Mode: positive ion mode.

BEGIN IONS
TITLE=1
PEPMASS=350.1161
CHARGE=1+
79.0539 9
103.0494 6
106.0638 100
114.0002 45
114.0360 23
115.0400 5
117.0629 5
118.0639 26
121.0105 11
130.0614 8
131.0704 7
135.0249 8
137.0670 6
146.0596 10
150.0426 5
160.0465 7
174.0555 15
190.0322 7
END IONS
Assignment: Fragment formulas: 174.0555 C10H8NO2+, 121.0105 C7H5S+, 118.0639 C8H8N+, 114.0360 C5H8NS+, 114.0002 C4H4NOS+, 106.0638 C7H8N+. Tentative: Ampicillin (C16H19N3O4S, [M+H]+), CC1(C)SC2C(N=C(O)C(N)c3ccccc3)C(=O)N2C1C(=O)O, or a close isomer. Belongs to Organoheterocyclic compounds / Lactams. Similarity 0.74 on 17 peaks. tR 187 s.

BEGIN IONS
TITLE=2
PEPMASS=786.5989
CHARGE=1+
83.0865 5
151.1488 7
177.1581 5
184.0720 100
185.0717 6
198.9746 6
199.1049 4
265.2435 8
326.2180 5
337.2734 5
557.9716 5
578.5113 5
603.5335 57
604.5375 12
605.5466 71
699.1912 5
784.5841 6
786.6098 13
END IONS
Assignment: phosphatidylcholine; PC 36:2; C44H84NO8P; [M+H]+. tR 374 s.

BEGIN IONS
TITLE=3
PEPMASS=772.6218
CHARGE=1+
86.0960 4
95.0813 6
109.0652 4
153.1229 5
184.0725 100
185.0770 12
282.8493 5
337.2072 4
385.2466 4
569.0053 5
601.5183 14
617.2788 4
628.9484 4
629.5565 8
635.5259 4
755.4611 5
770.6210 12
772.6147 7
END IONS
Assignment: Level 3: PC O-36:2 | C44H86NO7P | [M+H]+. tR 395 s.

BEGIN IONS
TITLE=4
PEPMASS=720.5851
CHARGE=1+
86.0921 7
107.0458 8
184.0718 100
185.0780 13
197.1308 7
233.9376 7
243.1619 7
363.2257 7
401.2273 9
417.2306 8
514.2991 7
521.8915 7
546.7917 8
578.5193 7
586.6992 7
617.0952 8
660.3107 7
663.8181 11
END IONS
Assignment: Level 3: PC O-32:0 | C40H82NO7P | [M+H]+. tR 396 s.

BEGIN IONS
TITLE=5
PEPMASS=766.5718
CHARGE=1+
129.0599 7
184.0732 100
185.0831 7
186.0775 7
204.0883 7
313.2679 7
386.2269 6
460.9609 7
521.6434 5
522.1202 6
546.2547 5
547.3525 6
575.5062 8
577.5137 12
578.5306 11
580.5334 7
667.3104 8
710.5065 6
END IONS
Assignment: Peaks explained: 710.5065 C40H73NO7P+, 575.5062 C37H67O4+. ether phosphatidylcholine; PC O-36:5; C44H80NO7P; [M+H]+. Only the total of carbons and double bonds is known. tR 407 s.

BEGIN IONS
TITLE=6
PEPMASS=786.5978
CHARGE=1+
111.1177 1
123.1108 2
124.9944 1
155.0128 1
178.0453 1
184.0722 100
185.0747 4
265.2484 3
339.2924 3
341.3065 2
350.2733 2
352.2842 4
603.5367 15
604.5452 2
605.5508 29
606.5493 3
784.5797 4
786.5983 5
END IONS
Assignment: Fragments are those of a phosphatidylcholine. Mass fits PC 36:2, C44H84NO8P, as [M+H]+. Only the total of carbons and double bonds is known. tR 414 s.

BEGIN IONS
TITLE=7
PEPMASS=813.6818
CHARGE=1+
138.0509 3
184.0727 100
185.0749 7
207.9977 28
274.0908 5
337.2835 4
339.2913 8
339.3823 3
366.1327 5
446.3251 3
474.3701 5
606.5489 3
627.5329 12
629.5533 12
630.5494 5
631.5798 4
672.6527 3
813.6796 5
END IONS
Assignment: Lipid: SM 42:2;O2 (C47H93N2O6P, [M+H]+). Only the total of carbons and double bonds is known. tR 433 s.

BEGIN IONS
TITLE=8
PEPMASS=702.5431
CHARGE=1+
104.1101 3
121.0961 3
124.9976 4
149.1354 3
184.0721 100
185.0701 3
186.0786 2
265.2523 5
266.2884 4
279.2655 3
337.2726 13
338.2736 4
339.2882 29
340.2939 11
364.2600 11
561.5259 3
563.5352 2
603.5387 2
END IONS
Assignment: The ion is C39H77NO7P+. Likely class: Glycerophospholipids. Estimated probability 0.96. tR 438 s.

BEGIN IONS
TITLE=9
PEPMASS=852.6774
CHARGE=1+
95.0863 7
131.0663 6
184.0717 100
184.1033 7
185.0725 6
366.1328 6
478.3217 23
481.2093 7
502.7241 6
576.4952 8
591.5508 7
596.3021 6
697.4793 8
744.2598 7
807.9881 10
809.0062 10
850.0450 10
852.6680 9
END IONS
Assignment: Main product ions: 576.4952 C36H66NO4+, 95.0863 C7H11+. ether phosphatidylcholine; PC O-42:4; C50H94NO7P; [M+H]+. tR 452 s.

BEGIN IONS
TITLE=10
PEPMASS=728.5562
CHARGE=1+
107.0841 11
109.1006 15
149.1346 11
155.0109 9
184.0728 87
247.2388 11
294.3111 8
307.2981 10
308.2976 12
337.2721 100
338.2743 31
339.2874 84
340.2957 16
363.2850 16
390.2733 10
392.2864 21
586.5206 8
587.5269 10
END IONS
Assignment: Peaks explained: 390.2733 C20H41NO4P+, 363.2850 C23H39O3+, 339.2874 C21H39O3+, 337.2721 C21H37O3+, 109.1006 C8H13+, 107.0841 C8H11+. The ion is C41H79NO7P+. Likely class: Glycerophospholipids. Estimated probability 1.00. tR 452 s.

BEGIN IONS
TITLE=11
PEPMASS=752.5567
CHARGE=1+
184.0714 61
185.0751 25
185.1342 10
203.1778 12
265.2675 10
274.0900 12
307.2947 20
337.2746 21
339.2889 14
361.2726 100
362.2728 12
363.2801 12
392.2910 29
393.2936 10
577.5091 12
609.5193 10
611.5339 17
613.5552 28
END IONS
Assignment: Main product ions: 613.5552 C41H73O3+, 361.2726 C23H37O3+. The ion is C43H79NO7P+. Likely class: Glycerophospholipids. Estimated probability 0.99. tR 462 s.

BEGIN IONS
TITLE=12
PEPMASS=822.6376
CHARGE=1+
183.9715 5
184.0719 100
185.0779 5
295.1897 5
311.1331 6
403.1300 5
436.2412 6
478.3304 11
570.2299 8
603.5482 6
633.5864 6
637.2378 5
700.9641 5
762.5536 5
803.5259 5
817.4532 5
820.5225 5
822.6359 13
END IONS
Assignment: Peaks explained: 603.5482 C36H76O4P+, 478.3304 C24H49NO6P+, 295.1897 C17H27O4+. [M+H]+ of PC O-40:5, C48H88NO7P (rule-based lipid annotation). tR 464 s.

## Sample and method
Organism: Homo sapiens
Mass spectrometer: maXis
Study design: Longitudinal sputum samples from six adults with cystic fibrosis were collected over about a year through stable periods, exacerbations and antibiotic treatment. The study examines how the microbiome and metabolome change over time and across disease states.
This injection: extract: ethyl acetate and methanol; material: sputum; clinical group: cystic fibrosis; method: Bruker maXis Impact II, C18 reversed-phase LC-MS/MS
Data set: Longitudinal CF Sputum Samples
